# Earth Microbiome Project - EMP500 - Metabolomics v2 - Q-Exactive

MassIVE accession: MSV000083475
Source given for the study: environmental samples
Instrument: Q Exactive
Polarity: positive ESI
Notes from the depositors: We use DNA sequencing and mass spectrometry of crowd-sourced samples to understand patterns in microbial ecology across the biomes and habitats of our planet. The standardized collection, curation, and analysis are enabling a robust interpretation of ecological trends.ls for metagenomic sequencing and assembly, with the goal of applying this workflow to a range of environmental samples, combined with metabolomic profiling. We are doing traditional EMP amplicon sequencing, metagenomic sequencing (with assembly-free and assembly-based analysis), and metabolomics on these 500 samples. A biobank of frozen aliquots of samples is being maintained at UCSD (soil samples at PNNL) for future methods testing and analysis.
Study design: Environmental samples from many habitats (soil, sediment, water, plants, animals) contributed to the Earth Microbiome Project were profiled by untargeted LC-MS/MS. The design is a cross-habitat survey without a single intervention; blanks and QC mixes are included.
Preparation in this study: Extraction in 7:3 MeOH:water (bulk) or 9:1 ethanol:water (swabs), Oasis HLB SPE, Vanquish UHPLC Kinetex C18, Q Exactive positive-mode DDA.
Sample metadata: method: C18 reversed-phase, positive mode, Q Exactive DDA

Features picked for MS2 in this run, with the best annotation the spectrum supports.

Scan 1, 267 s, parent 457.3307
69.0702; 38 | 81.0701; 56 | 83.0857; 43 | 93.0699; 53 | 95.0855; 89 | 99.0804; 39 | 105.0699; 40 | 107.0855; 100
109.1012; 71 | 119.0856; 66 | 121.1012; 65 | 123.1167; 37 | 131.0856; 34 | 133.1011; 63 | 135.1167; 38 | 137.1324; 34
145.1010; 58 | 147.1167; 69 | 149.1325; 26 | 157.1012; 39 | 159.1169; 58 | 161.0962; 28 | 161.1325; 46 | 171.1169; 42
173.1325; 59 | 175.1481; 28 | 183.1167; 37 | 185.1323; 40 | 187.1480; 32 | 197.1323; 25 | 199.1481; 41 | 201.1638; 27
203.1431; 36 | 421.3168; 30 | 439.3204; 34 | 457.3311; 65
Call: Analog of Orbifomitellic acid (CC(C)=CCCC(C)C1CCC2(C)C3=C(CCC12C)C1(C)CCC(O)C(C)(C(=O)O)C1CC3=O); mass difference -14.0157, -CH2. So [M+H]+ of C29H44O4. The scaffold is a hypothesis.
Peaks: 93.0699 C7H9+ | 95.0855 C7H11+ | 105.0699 C8H9+ | 107.0855 C8H11+ | 109.1012 C8H13+ | 119.0856 C9H11+ | 149.1325 C11H17+ | 161.0962 C11H13O+ | 171.1169 C13H15+ | 175.1481 C13H19+ | 183.1167 C14H15+ | 185.1323 C14H17+ | 187.1480 C14H19+ | 197.1323 C15H17+ | 199.1481 C15H19+ | 201.1638 C15H21+ | 203.1431 C14H19O+ | 457.3311 precursor

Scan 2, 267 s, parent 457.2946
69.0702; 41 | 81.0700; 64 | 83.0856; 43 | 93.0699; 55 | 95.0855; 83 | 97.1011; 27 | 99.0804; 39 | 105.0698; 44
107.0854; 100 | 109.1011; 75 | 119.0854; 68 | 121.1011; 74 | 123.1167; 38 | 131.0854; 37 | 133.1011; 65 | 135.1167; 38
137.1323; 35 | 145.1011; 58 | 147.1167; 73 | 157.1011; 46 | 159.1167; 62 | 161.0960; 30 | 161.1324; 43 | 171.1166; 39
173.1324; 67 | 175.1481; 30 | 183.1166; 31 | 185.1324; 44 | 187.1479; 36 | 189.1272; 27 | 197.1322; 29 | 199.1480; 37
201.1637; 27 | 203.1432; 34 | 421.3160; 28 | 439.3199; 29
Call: Composition C28H41O5+; not identified further. Estimated probability 0.99.
Peaks: 69.0702 C5H9+ | 81.0700 C6H9+ | 83.0856 C6H11+ | 93.0699 C7H9+ | 95.0855 C7H11+ | 97.1011 C7H13+ | 99.0804 C6H11O+ | 105.0698 C8H9+ | 107.0854 C8H11+ | 109.1011 C8H13+ | 119.0854 C9H11+ | 137.1323 C10H17+ | 161.0960 C11H13O+ | 171.1166 C13H15+ | 175.1481 C13H19+ | 183.1166 C14H15+ | 185.1324 C14H17+ | 187.1479 C14H19+ | 189.1272 C13H17O+ | 197.1322 C15H17+ | 199.1480 C15H19+ | 201.1637 C15H21+ | 203.1432 C14H19O+

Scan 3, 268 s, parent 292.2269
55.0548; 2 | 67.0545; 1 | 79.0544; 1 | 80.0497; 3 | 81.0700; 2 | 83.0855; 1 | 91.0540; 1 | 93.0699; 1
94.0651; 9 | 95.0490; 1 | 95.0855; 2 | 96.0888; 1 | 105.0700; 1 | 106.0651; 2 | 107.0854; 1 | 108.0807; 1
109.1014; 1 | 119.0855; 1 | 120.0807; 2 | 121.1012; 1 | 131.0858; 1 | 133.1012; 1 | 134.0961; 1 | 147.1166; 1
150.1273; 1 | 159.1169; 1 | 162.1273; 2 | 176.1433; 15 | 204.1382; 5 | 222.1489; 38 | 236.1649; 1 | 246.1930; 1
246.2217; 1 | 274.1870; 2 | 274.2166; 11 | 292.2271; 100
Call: Composition C18H30NO2+; not identified further. Estimated probability 0.99.
Peaks: 55.0548 C4H7+ | 80.0497 C5H6N+ | 81.0700 C6H9+ | 94.0651 C6H8N+ | 95.0855 C7H11+ | 106.0651 C7H8N+ | 120.0807 C8H10N+ | 162.1273 C11H16N+ | 176.1433 C12H18N+ | 204.1382 C13H18NO+ (C5H12O lost) | 222.1489 C13H20NO2+ (C5H10 lost) | 274.2166 C18H28NO+ (H2O lost) | 292.2271 precursor

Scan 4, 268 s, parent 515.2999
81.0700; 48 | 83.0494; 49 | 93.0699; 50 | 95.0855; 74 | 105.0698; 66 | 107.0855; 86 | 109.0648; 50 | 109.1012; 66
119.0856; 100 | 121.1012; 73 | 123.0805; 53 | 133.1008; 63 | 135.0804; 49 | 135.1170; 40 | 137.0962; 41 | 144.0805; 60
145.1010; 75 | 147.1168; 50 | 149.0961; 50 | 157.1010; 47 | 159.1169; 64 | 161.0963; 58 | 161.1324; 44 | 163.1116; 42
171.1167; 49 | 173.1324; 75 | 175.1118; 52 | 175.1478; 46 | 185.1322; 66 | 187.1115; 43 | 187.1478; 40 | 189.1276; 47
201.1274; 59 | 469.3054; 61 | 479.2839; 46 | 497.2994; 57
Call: Composition C30H43O7+; not identified further. Estimated probability 1.00.
Peaks: 81.0700 C6H9+ | 83.0494 C5H7O+ | 93.0699 C7H9+ | 95.0855 C7H11+ | 105.0698 C8H9+ | 107.0855 C8H11+ | 109.0648 C7H9O+ | 109.1012 C8H13+ | 119.0856 C9H11+ | 137.0962 C9H13O+ | 149.0961 C10H13O+ | 161.0963 C11H13O+ | 163.1116 C11H15O+ | 171.1167 C13H15+ | 175.1118 C12H15O+ | 175.1478 C13H19+ | 185.1322 C14H17+ | 187.1115 C13H15O+ | 187.1478 C14H19+ | 189.1276 C13H17O+ | 201.1274 C14H17O+

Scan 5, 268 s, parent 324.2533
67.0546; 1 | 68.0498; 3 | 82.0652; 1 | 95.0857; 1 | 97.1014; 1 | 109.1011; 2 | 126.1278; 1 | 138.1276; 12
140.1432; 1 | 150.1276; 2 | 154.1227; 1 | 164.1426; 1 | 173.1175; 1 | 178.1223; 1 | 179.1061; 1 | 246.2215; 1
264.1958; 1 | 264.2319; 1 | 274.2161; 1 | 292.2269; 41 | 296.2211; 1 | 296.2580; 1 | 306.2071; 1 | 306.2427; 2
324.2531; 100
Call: Composition C19H34NO3+; not identified further. Estimated probability 1.00.
Peaks: 68.0498 C4H6N+ | 109.1011 C8H13+ | 138.1276 C9H16N+ | 150.1276 C10H16N+ | 292.2269 C18H30NO2+ (CH4O lost) | 306.2427 C19H32NO2+ (H2O lost) | 324.2531 precursor

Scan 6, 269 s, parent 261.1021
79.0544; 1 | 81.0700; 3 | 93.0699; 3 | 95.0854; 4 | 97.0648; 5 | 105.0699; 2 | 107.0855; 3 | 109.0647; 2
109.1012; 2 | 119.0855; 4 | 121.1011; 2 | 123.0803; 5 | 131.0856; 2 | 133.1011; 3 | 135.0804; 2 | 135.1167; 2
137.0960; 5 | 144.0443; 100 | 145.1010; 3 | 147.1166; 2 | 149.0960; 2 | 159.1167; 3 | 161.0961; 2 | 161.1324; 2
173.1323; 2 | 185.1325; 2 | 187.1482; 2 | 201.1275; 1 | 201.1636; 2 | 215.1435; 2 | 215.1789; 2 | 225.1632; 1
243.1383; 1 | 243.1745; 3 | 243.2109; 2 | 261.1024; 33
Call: C17H13N2O+; most likely C17H12N2O as [M+H]+. No structure assigned. Estimated probability 0.92.
Candidates for C17H12N2O [M+H]+, with the chance of each: 6% bis(1H-indol-3-yl)methanone, O=C(c1c[nH]c2ccccc12)c1c[nH]c2ccccc12 | 4% bis(1H-indol-2-yl)methanone, O=C(c1cc2ccccc2[nH]1)c1cc2ccccc2[nH]1 | 90% not listed
Peaks: 144.0443 C9H6NO+ | 261.1024 precursor

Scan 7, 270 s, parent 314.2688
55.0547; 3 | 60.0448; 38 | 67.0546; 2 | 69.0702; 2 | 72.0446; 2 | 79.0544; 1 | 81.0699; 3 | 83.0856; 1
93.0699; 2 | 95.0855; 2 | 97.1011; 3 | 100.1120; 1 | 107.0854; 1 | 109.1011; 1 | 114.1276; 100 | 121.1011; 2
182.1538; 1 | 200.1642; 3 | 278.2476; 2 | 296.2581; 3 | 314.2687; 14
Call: Composition C18H36NO3+; not identified further. Estimated probability 0.97.
Peaks: 60.0448 C2H6NO+ | 114.1276 C7H16N+ | 314.2687 precursor

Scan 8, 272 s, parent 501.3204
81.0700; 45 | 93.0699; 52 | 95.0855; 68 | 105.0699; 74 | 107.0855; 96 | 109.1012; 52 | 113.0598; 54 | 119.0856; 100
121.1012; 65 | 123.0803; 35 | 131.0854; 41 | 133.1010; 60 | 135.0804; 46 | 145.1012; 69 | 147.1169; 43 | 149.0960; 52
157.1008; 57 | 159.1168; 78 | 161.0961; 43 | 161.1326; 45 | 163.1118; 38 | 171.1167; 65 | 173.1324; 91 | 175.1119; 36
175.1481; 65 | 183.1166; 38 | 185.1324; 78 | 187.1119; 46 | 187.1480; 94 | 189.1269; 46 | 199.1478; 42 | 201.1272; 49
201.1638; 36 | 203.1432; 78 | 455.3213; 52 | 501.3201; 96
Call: Composition C30H45O6+; not identified further. Estimated probability 0.96.
Peaks: 81.0700 C6H9+ | 93.0699 C7H9+ | 95.0855 C7H11+ | 105.0699 C8H9+ | 107.0855 C8H11+ | 109.1012 C8H13+ | 113.0598 C6H9O2+ | 119.0856 C9H11+ | 149.0960 C10H13O+ | 161.0961 C11H13O+ | 163.1118 C11H15O+ | 171.1167 C13H15+ | 175.1119 C12H15O+ | 175.1481 C13H19+ | 183.1166 C14H15+ | 185.1324 C14H17+ | 187.1119 C13H15O+ | 187.1480 C14H19+ | 189.1269 C13H17O+ | 199.1478 C15H19+ | 201.1272 C14H17O+ | 201.1638 C15H21+ | 203.1432 C14H19O+ | 501.3201 precursor

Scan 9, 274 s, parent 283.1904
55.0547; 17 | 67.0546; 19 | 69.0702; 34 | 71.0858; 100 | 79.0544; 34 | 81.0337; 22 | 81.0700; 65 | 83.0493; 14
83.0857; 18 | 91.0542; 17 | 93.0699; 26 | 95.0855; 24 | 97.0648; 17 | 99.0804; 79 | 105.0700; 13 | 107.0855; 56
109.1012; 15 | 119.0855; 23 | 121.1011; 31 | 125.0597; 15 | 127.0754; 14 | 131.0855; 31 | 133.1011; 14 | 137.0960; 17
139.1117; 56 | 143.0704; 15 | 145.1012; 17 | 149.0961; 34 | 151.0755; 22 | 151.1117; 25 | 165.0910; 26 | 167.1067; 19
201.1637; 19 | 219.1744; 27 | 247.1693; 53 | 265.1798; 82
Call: Composition C16H27O4+; not identified further. Estimated probability 1.00.
Peaks: 55.0547 C4H7+ | 67.0546 C5H7+ | 69.0702 C5H9+ | 71.0858 C5H11+ | 79.0544 C6H7+ | 81.0337 C5H5O+ | 81.0700 C6H9+ | 83.0493 C5H7O+ | 83.0857 C6H11+ | 91.0542 C7H7+ | 93.0699 C7H9+ | 95.0855 C7H11+ | 97.0648 C6H9O+ | 99.0804 C6H11O+ | 105.0700 C8H9+ | 107.0855 C8H11+ | 109.1012 C8H13+ | 119.0855 C9H11+ | 125.0597 C7H9O2+ | 127.0754 C7H11O2+ | 137.0960 C9H13O+ | 139.1117 C9H15O+ | 143.0704 C7H11O3+ | 149.0961 C10H13O+ | 151.0755 C9H11O2+ | 151.1117 C10H15O+ | 165.0910 C10H13O2+ | 167.1067 C10H15O2+ | 201.1637 C15H21+ (CH6O4 lost) | 219.1744 C15H23O+ (CH2O2 + H2O lost) | 247.1693 C16H23O2+ (2 H2O lost) | 265.1798 C16H25O3+ (H2O lost)

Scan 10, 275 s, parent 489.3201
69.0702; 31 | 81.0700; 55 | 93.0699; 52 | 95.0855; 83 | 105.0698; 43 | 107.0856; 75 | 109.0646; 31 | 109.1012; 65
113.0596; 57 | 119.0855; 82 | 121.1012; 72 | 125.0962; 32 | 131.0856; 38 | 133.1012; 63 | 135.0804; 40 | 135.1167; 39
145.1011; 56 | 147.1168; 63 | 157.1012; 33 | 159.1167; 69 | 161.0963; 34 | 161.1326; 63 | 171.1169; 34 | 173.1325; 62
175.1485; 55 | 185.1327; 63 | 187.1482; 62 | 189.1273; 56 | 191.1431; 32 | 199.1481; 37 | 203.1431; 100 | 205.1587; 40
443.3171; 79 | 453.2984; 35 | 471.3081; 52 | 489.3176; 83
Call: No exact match. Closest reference: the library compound, CC(C(=O)O)C1CCC2(C)C3C(=O)C=C4C(CCC(=O)C4(C)C)C3(C)CCC12C ([M+H]+ 401.2686), shifted by +88.0524 (+C4H8O2). Ion C29H45O6+, neutral C29H44O6. The formula is firmer than the structure.
Peaks: 81.0700 C6H9+ | 93.0699 C7H9+ | 95.0855 C7H11+ | 105.0698 C8H9+ | 107.0856 C8H11+ | 109.0646 C7H9O+ | 109.1012 C8H13+ | 119.0855 C9H11+ | 161.0963 C11H13O+ | 171.1169 C13H15+ | 175.1485 C13H19+ | 189.1273 C13H17O+ | 191.1431 C13H19O+ | 203.1431 C14H19O+ | 443.3171 C28H43O4+ (CH2O2 lost) | 489.3176 precursor

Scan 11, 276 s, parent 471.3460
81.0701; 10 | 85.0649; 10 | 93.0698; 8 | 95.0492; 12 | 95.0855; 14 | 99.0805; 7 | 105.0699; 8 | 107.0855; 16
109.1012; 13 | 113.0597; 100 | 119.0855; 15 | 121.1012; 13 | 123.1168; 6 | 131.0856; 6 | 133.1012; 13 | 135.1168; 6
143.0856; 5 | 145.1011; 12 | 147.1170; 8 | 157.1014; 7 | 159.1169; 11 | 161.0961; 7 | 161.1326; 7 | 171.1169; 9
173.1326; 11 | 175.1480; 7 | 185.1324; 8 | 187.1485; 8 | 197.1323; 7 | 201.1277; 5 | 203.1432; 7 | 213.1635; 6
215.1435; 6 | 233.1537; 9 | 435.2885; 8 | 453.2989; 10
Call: Composition C30H47O4+; not identified further. Estimated probability 0.98.
Peaks: 81.0701 C6H9+ | 85.0649 C5H9O+ | 93.0698 C7H9+ | 95.0492 C6H7O+ | 95.0855 C7H11+ | 99.0805 C6H11O+ | 105.0699 C8H9+ | 107.0855 C8H11+ | 109.1012 C8H13+ | 113.0597 C6H9O2+ | 119.0855 C9H11+ | 143.0856 C11H11+ | 161.0961 C11H13O+ | 171.1169 C13H15+ | 175.1480 C13H19+ | 185.1324 C14H17+ | 187.1485 C14H19+ | 197.1323 C15H17+ | 201.1277 C14H17O+ | 203.1432 C14H19O+ | 213.1635 C16H21+ | 215.1435 C15H19O+ | 233.1537 C15H21O2+

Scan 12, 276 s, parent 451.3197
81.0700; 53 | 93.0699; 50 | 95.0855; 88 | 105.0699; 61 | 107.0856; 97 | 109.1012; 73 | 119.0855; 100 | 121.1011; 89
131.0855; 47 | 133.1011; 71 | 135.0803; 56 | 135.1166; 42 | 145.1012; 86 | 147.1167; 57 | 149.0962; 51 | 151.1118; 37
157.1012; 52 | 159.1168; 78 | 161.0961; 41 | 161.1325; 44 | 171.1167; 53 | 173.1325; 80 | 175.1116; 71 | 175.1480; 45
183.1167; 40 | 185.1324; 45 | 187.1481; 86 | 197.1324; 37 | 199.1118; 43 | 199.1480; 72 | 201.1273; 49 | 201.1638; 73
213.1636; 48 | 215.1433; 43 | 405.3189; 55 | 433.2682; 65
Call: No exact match. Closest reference: a known compound, CC1(C(=O)O)CCC2(C)CCC3(C)C(=C2C1)CC(=O)C1C2(C)CCC(=O)C(C)(C)C2CCC13C ([M+H]+ 469.3312), shifted by -18.0106 (-H2O). Ion formula C30H43O3+. The link is tentative.
Peaks: 81.0700 C6H9+ | 93.0699 C7H9+ | 95.0855 C7H11+ | 105.0699 C8H9+ | 107.0856 C8H11+ | 109.1012 C8H13+ | 119.0855 C9H11+ | 149.0962 C10H13O+ | 161.0961 C11H13O+ | 171.1167 C13H15+ | 175.1116 C12H15O+ | 175.1480 C13H19+ | 187.1481 C14H19+ | 197.1324 C15H17+ | 199.1480 C15H19+ | 215.1433 C15H19O+

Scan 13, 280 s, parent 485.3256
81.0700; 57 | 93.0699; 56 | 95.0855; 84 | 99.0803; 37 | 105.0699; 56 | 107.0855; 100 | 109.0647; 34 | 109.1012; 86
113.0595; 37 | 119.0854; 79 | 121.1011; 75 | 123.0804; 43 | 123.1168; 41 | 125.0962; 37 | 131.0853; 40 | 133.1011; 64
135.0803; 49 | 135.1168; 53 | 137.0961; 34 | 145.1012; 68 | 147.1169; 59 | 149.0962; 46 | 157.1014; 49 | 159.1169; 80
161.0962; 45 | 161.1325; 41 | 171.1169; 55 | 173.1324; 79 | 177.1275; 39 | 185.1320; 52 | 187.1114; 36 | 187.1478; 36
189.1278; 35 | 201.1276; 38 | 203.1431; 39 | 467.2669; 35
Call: Composition C30H45O5+; not identified further. Estimated probability 0.99.
Peaks: 81.0700 C6H9+ | 93.0699 C7H9+ | 95.0855 C7H11+ | 99.0803 C6H11O+ | 105.0699 C8H9+ | 107.0855 C8H11+ | 109.0647 C7H9O+ | 109.1012 C8H13+ | 113.0595 C6H9O2+ | 119.0854 C9H11+ | 125.0962 C8H13O+ | 137.0961 C9H13O+ | 149.0962 C10H13O+ | 161.0962 C11H13O+ | 171.1169 C13H15+ | 177.1275 C12H17O+ | 185.1320 C14H17+ | 187.1114 C13H15O+ | 187.1478 C14H19+ | 189.1278 C13H17O+ | 201.1276 C14H17O+ | 203.1431 C14H19O+

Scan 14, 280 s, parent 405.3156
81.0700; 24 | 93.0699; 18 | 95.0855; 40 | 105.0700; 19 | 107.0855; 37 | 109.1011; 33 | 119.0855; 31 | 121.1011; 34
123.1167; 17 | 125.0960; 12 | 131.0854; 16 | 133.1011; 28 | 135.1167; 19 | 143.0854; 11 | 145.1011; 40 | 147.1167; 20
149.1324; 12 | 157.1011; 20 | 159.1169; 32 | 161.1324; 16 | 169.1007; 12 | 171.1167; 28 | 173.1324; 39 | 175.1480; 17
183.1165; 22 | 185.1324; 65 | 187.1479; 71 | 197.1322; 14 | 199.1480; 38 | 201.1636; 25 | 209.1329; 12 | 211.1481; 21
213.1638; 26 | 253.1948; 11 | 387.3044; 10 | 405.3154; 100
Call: Composition C29H41O+; not identified further. Estimated probability 0.93.
Peaks: 81.0700 C6H9+ | 93.0699 C7H9+ | 95.0855 C7H11+ | 105.0700 C8H9+ | 107.0855 C8H11+ | 109.1011 C8H13+ | 119.0855 C9H11+ | 125.0960 C8H13O+ | 143.0854 C11H11+ | 149.1324 C11H17+ | 169.1007 C13H13+ | 171.1167 C13H15+ | 175.1480 C13H19+ | 183.1165 C14H15+ | 185.1324 C14H17+ | 187.1479 C14H19+ | 197.1322 C15H17+ | 199.1480 C15H19+ | 201.1636 C15H21+ | 209.1329 C16H17+ | 211.1481 C16H19+ | 213.1638 C16H21+ | 253.1948 C19H25+ | 387.3044 C29H39+ (H2O lost) | 405.3154 precursor

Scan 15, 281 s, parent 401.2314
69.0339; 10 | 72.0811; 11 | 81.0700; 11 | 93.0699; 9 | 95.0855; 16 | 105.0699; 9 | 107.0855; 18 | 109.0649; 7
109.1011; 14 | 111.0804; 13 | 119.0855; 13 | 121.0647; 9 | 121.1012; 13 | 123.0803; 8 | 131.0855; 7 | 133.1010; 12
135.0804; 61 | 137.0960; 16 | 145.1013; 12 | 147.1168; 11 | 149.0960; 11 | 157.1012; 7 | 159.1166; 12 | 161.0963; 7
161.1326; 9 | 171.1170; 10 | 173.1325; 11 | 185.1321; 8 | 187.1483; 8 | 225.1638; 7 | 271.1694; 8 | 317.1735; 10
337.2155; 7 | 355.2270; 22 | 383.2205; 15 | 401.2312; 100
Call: Composition C24H33O5+; not identified further. Estimated probability 0.99.
Peaks: 69.0339 C4H5O+ | 81.0700 C6H9+ | 93.0699 C7H9+ | 95.0855 C7H11+ | 105.0699 C8H9+ | 107.0855 C8H11+ | 109.0649 C7H9O+ | 109.1011 C8H13+ | 111.0804 C7H11O+ | 119.0855 C9H11+ | 121.0647 C8H9O+ | 137.0960 C9H13O+ | 149.0960 C10H13O+ | 161.0963 C11H13O+ | 171.1170 C13H15+ | 185.1321 C14H17+ | 187.1483 C14H19+ | 225.1638 C17H21+ | 271.1694 C18H23O2+ | 337.2155 C23H29O2+ (CH2O2 + H2O lost) | 355.2270 C23H31O3+ (CH2O2 lost) | 383.2205 C24H31O4+ (H2O lost) | 401.2312 precursor

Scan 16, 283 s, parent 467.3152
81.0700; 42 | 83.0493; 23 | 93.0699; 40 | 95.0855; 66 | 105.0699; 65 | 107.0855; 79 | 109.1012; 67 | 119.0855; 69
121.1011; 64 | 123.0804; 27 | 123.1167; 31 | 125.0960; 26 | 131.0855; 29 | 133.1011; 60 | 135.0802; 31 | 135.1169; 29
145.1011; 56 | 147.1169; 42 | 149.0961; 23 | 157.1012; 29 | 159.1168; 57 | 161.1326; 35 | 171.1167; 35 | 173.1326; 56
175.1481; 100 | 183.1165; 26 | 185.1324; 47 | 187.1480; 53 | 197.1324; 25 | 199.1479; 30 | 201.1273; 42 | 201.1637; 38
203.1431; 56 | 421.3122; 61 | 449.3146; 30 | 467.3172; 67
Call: Level 3: related to the [M+H-H2O]+ ion of enoxolone, CC1(C(=O)O)CCC2(C)CCC3(C)C(=CC(=O)C4C5(C)CCC(O)C(C)(C)C5CCC43C)C2C1, with +O -H2 (+13.9793 Da). Ion formula C30H43O4+. Probably CH2 oxidized to a carbonyl; the site is not known. The formula is firmer than the structure.
Peaks: 81.0700 C6H9+ | 83.0493 C5H7O+ | 93.0699 C7H9+ | 95.0855 C7H11+ | 105.0699 C8H9+ | 107.0855 C8H11+ | 109.1012 C8H13+ | 119.0855 C9H11+ | 149.0961 C10H13O+ | 171.1167 C13H15+ | 175.1481 C13H19+ | 183.1165 C14H15+ | 185.1324 C14H17+ | 187.1480 C14H19+ | 199.1479 C15H19+ | 201.1273 C14H17O+ | 201.1637 C15H21+ | 203.1431 C14H19O+ | 467.3172 precursor

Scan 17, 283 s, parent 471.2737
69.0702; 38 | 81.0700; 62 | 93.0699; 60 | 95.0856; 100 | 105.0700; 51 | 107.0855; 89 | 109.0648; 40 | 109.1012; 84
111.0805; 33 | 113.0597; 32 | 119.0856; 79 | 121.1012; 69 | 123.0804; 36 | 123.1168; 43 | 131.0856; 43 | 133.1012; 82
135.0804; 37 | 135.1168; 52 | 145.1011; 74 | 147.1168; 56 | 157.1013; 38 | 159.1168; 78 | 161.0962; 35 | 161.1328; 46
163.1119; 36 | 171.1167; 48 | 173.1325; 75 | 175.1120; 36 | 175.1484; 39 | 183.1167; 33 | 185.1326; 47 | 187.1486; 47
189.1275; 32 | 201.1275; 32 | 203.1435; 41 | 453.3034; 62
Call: Composition C28H39O6+; not identified further. Estimated probability 0.99.
Peaks: 69.0702 C5H9+ | 81.0700 C6H9+ | 93.0699 C7H9+ | 95.0856 C7H11+ | 105.0700 C8H9+ | 107.0855 C8H11+ | 109.0648 C7H9O+ | 109.1012 C8H13+ | 111.0805 C7H11O+ | 113.0597 C6H9O2+ | 119.0856 C9H11+ | 161.0962 C11H13O+ | 163.1119 C11H15O+ | 171.1167 C13H15+ | 175.1120 C12H15O+ | 175.1484 C13H19+ | 183.1167 C14H15+ | 185.1326 C14H17+ | 187.1486 C14H19+ | 189.1275 C13H17O+ | 201.1275 C14H17O+ | 203.1435 C14H19O+

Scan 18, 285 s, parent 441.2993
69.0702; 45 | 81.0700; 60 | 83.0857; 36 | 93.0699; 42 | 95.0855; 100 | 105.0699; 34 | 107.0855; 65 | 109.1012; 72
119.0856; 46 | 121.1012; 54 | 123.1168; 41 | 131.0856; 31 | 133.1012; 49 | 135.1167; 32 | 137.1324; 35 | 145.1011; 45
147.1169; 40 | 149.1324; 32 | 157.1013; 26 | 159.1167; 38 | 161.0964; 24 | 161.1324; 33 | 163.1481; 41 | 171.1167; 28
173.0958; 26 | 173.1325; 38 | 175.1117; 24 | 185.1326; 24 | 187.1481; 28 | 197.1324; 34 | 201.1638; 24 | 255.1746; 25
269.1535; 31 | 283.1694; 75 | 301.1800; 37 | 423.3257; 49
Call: Level 3: related to the [M+H]+ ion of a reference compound, COC(=O)C1(C)CCC2(C)CCC3(C)C(=C2C1)CC(=O)C1C2(C)CCC(=O)C(C)(C)C2CCC13C, with -C3H6 (-42.0470 Da). That gives C28H40O4 ([M+H]+). The scaffold is a hypothesis.
Peaks: 69.0702 C5H9+ | 81.0700 C6H9+ | 93.0699 C7H9+ | 95.0855 C7H11+ | 105.0699 C8H9+ | 107.0855 C8H11+ | 109.1012 C8H13+ | 119.0856 C9H11+ | 149.1324 C11H17+ | 161.0964 C11H13O+ | 163.1481 C12H19+ | 171.1167 C13H15+ | 173.0958 C12H13O+ | 175.1117 C12H15O+ | 187.1481 C14H19+ | 197.1324 C15H17+
